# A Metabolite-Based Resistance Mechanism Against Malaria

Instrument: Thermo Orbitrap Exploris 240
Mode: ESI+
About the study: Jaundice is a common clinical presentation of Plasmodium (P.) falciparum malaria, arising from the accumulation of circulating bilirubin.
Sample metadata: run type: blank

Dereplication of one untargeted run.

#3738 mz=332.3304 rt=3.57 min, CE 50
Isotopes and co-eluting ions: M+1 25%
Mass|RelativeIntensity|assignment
58.065|39|C3H8N+
91.054|100|C7H7+
240.268|28|C16H34N+ (C7H8 lost)
332.331|82|C23H42N+ (precursor)
Assignment: [M]+ of C23H42N: Benzyl-dimethyl-tetradecylammonium, CCCCCCCCCCCCCC[N+](C)(C)Cc1ccccc1, or an isomer much like it. Class: Benzene and substituted derivatives.
Chance of each structure for C23H42N [M]+: Benzyl-dimethyl-tetradecylammonium, CCCCCCCCCCCCCC[N+](C)(C)Cc1ccccc1, p=97%; something else, p=3%

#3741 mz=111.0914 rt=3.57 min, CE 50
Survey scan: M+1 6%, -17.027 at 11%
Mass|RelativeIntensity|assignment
42.034|3|C2H4N+ (C4H7N lost)
46.031|3|
46.912|3|
70.065|19|C4H8N+ (C2H3N lost)
111.092|100|C6H11N2+ (precursor)
Assignment: Ion formula C6H11N2+; adduct and structure open.

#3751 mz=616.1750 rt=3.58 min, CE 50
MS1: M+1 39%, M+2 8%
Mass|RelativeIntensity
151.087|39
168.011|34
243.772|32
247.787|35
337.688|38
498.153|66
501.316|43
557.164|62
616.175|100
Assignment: No confident match or formula.

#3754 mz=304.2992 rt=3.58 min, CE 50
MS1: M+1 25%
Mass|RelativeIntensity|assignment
58.065|38|C3H8N+
91.054|100|C7H7+
212.237|23|C14H30N+ (C7H8 lost)
304.299|74|C21H38N+ (precursor)
Assignment: [M]+ of C21H38N: Benzododecinium, CCCCCCCCCCCC[N+](C)(C)Cc1ccccc1, or an isomer much like it. Class: Benzene and substituted derivatives.
Chance of each structure for C21H38N [M]+: Benzododecinium, CCCCCCCCCCCC[N+](C)(C)Cc1ccccc1, p=97%; something else, p=3%

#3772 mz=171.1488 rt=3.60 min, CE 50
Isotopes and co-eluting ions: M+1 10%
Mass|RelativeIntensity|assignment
46.065|96|C2H8N+ (C7H11NO lost)
55.054|26|C4H7+ (C5H12N2O lost)
72.044|100|C3H6NO+ (C6H13N lost)
83.085|29|C6H11+ (piece *C1CCCCC1)
89.071|55|C3H9N2O+ (C6H10 lost)
115.901|20|
171.150|44|C9H19N2O+ (precursor)
Assignment: C9H18N2O, seen as [M+H]+; assigned to 3-Cyclohexyl-1,1-dimethylurea, CN(C)C(=O)NC1CCCCC1. Class: Organic carbonic acids and derivatives.
Chance of each structure for C9H18N2O [M+H]+: 3-Cyclohexyl-1,1-dimethylurea, CN(C)C(=O)NC1CCCCC1, p=92%; something else, p=8%

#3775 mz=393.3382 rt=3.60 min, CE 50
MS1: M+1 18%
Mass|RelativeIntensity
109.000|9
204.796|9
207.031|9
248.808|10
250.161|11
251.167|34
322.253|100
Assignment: Not annotated.

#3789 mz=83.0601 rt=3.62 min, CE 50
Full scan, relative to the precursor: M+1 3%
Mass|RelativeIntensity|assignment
42.034|100|C2H4N+ (C2H3N lost)
83.060|20|C4H7N2+ (precursor)
Assignment: Ion formula C4H7N2+; adduct and structure open.

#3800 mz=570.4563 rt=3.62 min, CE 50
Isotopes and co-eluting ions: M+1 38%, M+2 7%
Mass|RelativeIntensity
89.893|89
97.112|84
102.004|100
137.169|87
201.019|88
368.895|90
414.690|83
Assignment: Not annotated.

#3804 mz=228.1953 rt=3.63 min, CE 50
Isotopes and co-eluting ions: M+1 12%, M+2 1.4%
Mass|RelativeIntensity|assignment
55.054|47|C4H7+ (C9H19NO2 lost)
95.086|100|C7H11+ (C6H15NO2 lost)
121.155|44|
169.022|40|
Assignment: Ion formula C13H26NO2+; adduct and structure open.

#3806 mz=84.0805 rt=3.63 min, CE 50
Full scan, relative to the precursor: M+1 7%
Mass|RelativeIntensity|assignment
42.034|100|C2H4N+ (C3H6 lost)
43.037|20|
53.953|14|
Assignment: Ion formula C5H10N+; adduct and structure open. Possibly formed in the source.

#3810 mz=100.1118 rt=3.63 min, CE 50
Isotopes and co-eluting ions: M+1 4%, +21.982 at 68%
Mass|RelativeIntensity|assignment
55.015|16|
55.054|30|C4H7+ (C2H7N lost)
83.086|44|C6H11+ (NH3 lost)
100.112|100|C6H14N+ (precursor)
Assignment: Ion formula C6H14N+; adduct and structure open.

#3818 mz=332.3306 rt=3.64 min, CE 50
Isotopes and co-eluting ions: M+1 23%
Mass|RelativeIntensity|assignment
58.065|40|C3H8N+
91.054|100|C7H7+
240.268|26|C16H34N+ (C7H8 lost)
332.331|85|C23H42N+ (precursor)
Assignment: [M]+ of C23H42N: Benzyl-dimethyl-tetradecylammonium, CCCCCCCCCCCCCC[N+](C)(C)Cc1ccccc1, or an isomer much like it. Class: Benzene and substituted derivatives.
Chance of each structure for C23H42N [M]+: Benzyl-dimethyl-tetradecylammonium, CCCCCCCCCCCCCC[N+](C)(C)Cc1ccccc1, p=97%; something else, p=3%
